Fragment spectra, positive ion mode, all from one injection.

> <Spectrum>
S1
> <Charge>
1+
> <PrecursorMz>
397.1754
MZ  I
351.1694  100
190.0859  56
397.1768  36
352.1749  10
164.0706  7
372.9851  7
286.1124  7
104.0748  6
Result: Benazeprilat, O=C(O)CN1C(=O)C(NC(CCc2ccccc2)C(=O)O)CCc2ccccc21 or a close isomer (C22H24N2O5, [M+H]+). Retention 276 s.
Possible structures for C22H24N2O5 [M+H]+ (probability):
- Benazeprilat, O=C(O)CN1C(=O)C(NC(CCc2ccccc2)C(=O)O)CCc2ccccc21: 0.97
- something else: 0.03
Assigned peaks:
- 164.0706: C9H10NO2+
- 190.0859: C11H12NO2+
- 351.1694: C21H23N2O3+
- 397.1768: precursor

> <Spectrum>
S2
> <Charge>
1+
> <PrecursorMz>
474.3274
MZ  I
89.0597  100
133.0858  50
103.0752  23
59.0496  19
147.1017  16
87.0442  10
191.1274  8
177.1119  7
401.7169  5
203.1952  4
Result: Likely formula C21H44O10 ([M+NH4]+, ion C21H48NO10+). Class: Organooxygen compounds. Retention 279 s.
Possible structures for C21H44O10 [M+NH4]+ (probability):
- CCOCCOCCOCCOCCOCCOCCOCCOCCOCCOC: 0.12
- something else: 0.88
Assigned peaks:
- 59.0496: C3H7O+
- 87.0442: C4H7O2+
- 89.0597: C4H9O2+
- 103.0752: C5H11O2+
- 133.0858: C6H13O3+
- 147.1017: C7H15O3+
- 177.1119: C8H17O4+
- 191.1274: C9H19O4+

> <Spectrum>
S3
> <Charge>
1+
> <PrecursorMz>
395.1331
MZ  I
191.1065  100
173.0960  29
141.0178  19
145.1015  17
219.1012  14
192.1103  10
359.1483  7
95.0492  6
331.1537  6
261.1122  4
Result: The ion is C19H23O9+. Retention 280 s.
Possible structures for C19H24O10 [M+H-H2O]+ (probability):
- CC(Cc1ccc(C(C)C(=O)OC2OC(C(=O)O)C(O)C(O)C2O)cc1)C(=O)O: 0.30
- something else: 0.70
Assigned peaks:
- 95.0492: C6H7O+
- 141.0178: C6H5O4+
- 145.1015: C11H13+
- 173.0960: C12H13O+
- 191.1065: C12H15O2+
- 219.1012: C13H15O3+

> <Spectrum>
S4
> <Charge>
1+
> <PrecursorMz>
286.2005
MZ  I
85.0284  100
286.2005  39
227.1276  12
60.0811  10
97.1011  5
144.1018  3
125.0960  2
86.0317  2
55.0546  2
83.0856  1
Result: The ion is C15H28NO4+. Retention 282 s.
Assigned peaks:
- 60.0811: C3H10N+
- 85.0284: C4H5O2+
- 97.1011: C7H13+
- 227.1276: C12H19O4+
- 286.2005: precursor

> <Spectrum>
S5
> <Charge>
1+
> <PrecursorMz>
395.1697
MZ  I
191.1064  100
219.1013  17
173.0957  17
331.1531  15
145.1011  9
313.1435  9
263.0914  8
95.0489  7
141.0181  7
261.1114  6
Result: Likely formula C20H26O8 ([M+H]+, ion C20H27O8+). Retention 283 s.
Assigned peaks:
- 95.0489: C6H7O+
- 141.0181: C6H5O4+
- 145.1011: C11H13+
- 173.0957: C12H13O+
- 191.1064: C12H15O2+
- 219.1013: C13H15O3+
- 261.1114: C15H17O4+
- 263.0914: C14H15O5+
- 313.1435: C19H21O4+
- 331.1531: C19H23O5+

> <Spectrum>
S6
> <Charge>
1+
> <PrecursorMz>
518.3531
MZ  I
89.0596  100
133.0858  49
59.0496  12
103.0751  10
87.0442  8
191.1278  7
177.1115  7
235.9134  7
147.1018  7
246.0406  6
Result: Likely formula C23H48O11 ([M+NH4]+, ion C23H52NO11+). Retention 285 s.
Assigned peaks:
- 59.0496: C3H7O+
- 87.0442: C4H7O2+
- 89.0596: C4H9O2+
- 103.0751: C5H11O2+
- 133.0858: C6H13O3+
- 147.1018: C7H15O3+
- 177.1115: C8H17O4+
- 191.1278: C9H19O4+

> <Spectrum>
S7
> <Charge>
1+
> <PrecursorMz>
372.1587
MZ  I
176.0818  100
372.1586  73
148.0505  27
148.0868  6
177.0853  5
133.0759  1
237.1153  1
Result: Trazodone, O=c1n(CCCN2CCN(c3cccc(Cl)c3)CC2)nc2ccccn12; C19H22ClN5O, [M+H]+. No standard was run. Retention 287 s.
Possible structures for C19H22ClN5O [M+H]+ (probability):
- Trazodone, O=c1n(CCCN2CCN(c3cccc(Cl)c3)CC2)nc2ccccn12: 1.00
- something else: 0.00
Assigned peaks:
- 148.0505: C7H6N3O+
- 148.0868: C8H10N3+
- 176.0818: C9H10N3O+
- 372.1586: precursor

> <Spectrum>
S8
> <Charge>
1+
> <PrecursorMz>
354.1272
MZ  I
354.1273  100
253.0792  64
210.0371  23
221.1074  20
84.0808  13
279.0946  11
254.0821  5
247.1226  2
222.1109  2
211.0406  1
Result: Likely formula C19H19N3O2S ([M+H]+, ion C19H20N3O2S+). Class: Benzothiazepines. Retention 288 s.
Possible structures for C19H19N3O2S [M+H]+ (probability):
- O=C(O)CN1CCN(C2=Nc3ccccc3Sc3ccccc32)CC1 (in silico): 0.20
- something else: 0.80
Assigned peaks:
- 84.0808: C5H10N+
- 210.0371: C13H8NS+
- 221.1074: C15H13N2+
- 253.0792: C15H13N2S+
- 279.0946: C17H15N2S+
- 354.1273: precursor

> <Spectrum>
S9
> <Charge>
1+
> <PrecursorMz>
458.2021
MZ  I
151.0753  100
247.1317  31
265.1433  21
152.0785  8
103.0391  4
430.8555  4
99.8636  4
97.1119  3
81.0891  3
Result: Likely formula C21H28O10 ([M+NH4]+, ion C21H32NO10+). Retention 291 s.
Possible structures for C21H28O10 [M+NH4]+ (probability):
- gamma-CEHC glucuronide, Cc1c(OC2OC(C(=O)O)C(O)C(O)C2O)cc2c(c1C)OC(C)(CCC(=O)O)CC2: 0.22
- something else: 0.78
Assigned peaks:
- 103.0391: C4H7O3+
- 151.0753: C9H11O2+
- 247.1317: C15H19O3+
- 265.1433: C15H21O4+

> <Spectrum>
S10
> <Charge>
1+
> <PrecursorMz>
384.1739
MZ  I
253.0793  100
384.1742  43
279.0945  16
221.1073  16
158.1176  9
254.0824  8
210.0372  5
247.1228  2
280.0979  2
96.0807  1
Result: Level 2: Quetiapine | C21H25N3O2S | [M+H]+ | OCCOCCN1CCN(C2=Nc3ccccc3Sc3ccccc32)CC1. Retention 294 s.
Assigned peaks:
- 158.1176: C8H16NO2+
- 210.0372: C13H8NS+
- 221.1073: C15H13N2+
- 247.1228: C17H15N2+
- 253.0793: C15H13N2S+
- 279.0945: C17H15N2S+
- 384.1742: precursor

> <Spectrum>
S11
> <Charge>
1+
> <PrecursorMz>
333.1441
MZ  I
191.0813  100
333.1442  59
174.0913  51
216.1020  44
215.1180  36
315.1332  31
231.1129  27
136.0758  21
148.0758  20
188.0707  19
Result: Likely formula C17H20N2O5 ([M+H]+, ion C17H21N2O5+). Retention 295 s.
Assigned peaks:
- 136.0758: C8H10NO+
- 148.0758: C9H10NO+
- 174.0913: C11H12NO+
- 188.0707: C11H10NO2+
- 191.0813: C10H11N2O2+
- 215.1180: C13H15N2O+
- 216.1020: C13H14NO2+
- 231.1129: C13H15N2O2+
- 315.1332: C17H19N2O4+
- 333.1442: precursor

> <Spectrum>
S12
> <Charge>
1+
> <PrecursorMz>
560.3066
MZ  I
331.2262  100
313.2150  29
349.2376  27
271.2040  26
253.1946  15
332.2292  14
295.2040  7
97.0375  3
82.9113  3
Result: Likely formula C27H42O11 ([M+NH4]+, ion C27H46NO11+). Retention 295 s.
Possible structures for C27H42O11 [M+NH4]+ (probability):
- Cortolone-3-glucuronide, CC12CC(OC3OC(C(=O)O)C(O)C(O)C3O)CCC1CCC1C2C(=O)CC2(C)C1CCC2(O)C(O)CO: 0.44
- CC12CCC(OC3OC(C(=O)O)C(O)C(O)C3O)CC1CCC1C2C(=O)CC2(C)C1CCC2(O)C(O)CO: 0.18
- something else: 0.38
Assigned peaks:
- 253.1946: C19H25+
- 331.2262: C21H31O3+
- 349.2376: C21H33O4+

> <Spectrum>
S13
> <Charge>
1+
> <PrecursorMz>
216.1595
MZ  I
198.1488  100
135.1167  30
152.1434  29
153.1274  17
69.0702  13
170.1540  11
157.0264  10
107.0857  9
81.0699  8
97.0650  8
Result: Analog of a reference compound (CCCC(C)CC(CN)CC(=O)O); mass difference +27.9949, +CO. Likely C11H21NO3, observed as [M+H]+. The formula is firmer than the structure. Retention 298 s.
Assigned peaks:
- 69.0702: C5H9+
- 81.0699: C6H9+
- 97.0650: C6H9O+
- 107.0857: C8H11+
- 135.1167: C10H15+
- 152.1434: C10H18N+
- 153.1274: C10H17O+
- 170.1540: C10H20NO+
- 198.1488: C11H20NO2+

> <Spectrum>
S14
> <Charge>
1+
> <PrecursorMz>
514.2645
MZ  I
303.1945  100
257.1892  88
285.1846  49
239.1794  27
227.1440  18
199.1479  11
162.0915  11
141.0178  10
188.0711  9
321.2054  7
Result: The ion is C25H40NO10+. Another ion of the same compound would help confirm this. Retention 298 s.
Assigned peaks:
- 141.0178: C6H5O4+
- 162.0915: C10H12NO+
- 188.0711: C11H10NO2+
- 199.1479: C15H19+
- 239.1794: C18H23+
- 257.1892: C18H25O+
- 285.1846: C19H25O2+
- 303.1945: C19H27O3+
- 321.2054: C19H29O4+

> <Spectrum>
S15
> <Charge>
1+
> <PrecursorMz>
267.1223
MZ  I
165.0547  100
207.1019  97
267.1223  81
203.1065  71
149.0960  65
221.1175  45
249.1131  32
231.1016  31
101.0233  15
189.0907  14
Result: Tentative composition C14H19O5+. Retention 301 s.
Assigned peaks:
- 101.0233: C4H5O3+
- 149.0960: C10H13O+
- 165.0547: C9H9O3+
- 189.0907: C12H13O2+
- 203.1065: C13H15O2+
- 207.1019: C12H15O3+
- 221.1175: C13H17O3+
- 231.1016: C14H15O3+
- 249.1131: C14H17O4+
- 267.1223: precursor

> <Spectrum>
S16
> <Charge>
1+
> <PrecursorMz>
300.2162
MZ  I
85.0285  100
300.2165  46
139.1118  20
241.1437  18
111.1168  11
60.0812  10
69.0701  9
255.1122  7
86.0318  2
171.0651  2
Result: Level 3: CAR 9:1 | C16H29NO4 | [M+H]+. Retention 302 s.
Assigned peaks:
- 60.0812: C3H10N+
- 69.0701: C5H9+
- 85.0285: C4H5O2+
- 111.1168: C8H15+
- 139.1118: C9H15O+
- 241.1437: C13H21O4+
- 300.2165: precursor

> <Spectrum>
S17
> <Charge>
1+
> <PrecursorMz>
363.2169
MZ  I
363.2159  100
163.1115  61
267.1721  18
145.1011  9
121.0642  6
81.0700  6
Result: The ion is C21H31O5+. Retention 302 s.
Possible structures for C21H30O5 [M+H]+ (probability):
- COC1(C(=O)O)CCC2C3CCC4=CC(=O)CCC4(C)C3C(O)CC21C: 0.22
- CC(=O)C1C(O)C(O)C2C3CCC4=CC(=O)CCC4(C)C3C(O)CC12C: 0.03
- something else: 0.75
Assigned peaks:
- 81.0700: C6H9+
- 121.0642: C8H9O+
- 145.1011: C11H13+
- 163.1115: C11H15O+
- 363.2159: precursor

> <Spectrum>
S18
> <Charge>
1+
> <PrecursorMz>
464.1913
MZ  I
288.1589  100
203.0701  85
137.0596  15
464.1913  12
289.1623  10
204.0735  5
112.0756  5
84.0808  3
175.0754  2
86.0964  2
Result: Likely formula C23H29NO9 ([M+H]+, ion C23H30NO9+). Class: Organooxygen compounds. Retention 305 s.
Possible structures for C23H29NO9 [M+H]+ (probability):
- COc1cc(C=CC=CC(=O)N2CCCCC2)ccc1OC1OC(C(=O)O)C(O)C(O)C1O (in silico): 0.21
- COc1ccc(C=CC=CC(=O)N2CCCCC2)cc1OC1OC(C(=O)O)C(O)C(O)C1O (in silico): 0.03
- something else: 0.76
Assigned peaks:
- 112.0756: C6H10NO+
- 137.0596: C8H9O2+
- 203.0701: C12H11O3+
- 288.1589: C17H22NO3+
- 464.1913: precursor

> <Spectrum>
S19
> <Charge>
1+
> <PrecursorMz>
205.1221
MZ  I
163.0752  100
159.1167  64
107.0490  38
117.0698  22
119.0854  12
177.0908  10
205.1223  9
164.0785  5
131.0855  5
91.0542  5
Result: The ion is C13H17O2+. Retention 312 s.
Assigned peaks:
- 91.0542: C7H7+
- 107.0490: C7H7O+
- 117.0698: C9H9+
- 119.0854: C9H11+
- 131.0855: C10H11+
- 159.1167: C12H15+
- 163.0752: C10H11O2+
- 177.0908: C11H13O2+
- 205.1223: precursor

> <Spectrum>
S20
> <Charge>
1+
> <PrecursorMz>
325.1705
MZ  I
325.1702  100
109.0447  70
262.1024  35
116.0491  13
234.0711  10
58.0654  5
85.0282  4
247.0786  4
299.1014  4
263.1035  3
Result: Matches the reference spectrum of Citalopram. Formula C20H21FN2O, ion [M+H]+, structure CN(C)CCCC1(c2ccc(F)cc2)OCc2cc(C#N)ccc21. Retention 313 s.
Assigned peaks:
- 109.0447: C7H6F+ fluorobenzyl
- 116.0491: C8H6N+
- 262.1024: C18H13FN+
- 325.1702: precursor

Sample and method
Species: Homo sapiens
Mass spectrometer: Q Exactive
Sample: extract: 80% ethanol; material: serum (NIST SRM 1950); method: C18 Polar column, Q Exactive, LC-MS/MS; dose: dilution factor 1
Project: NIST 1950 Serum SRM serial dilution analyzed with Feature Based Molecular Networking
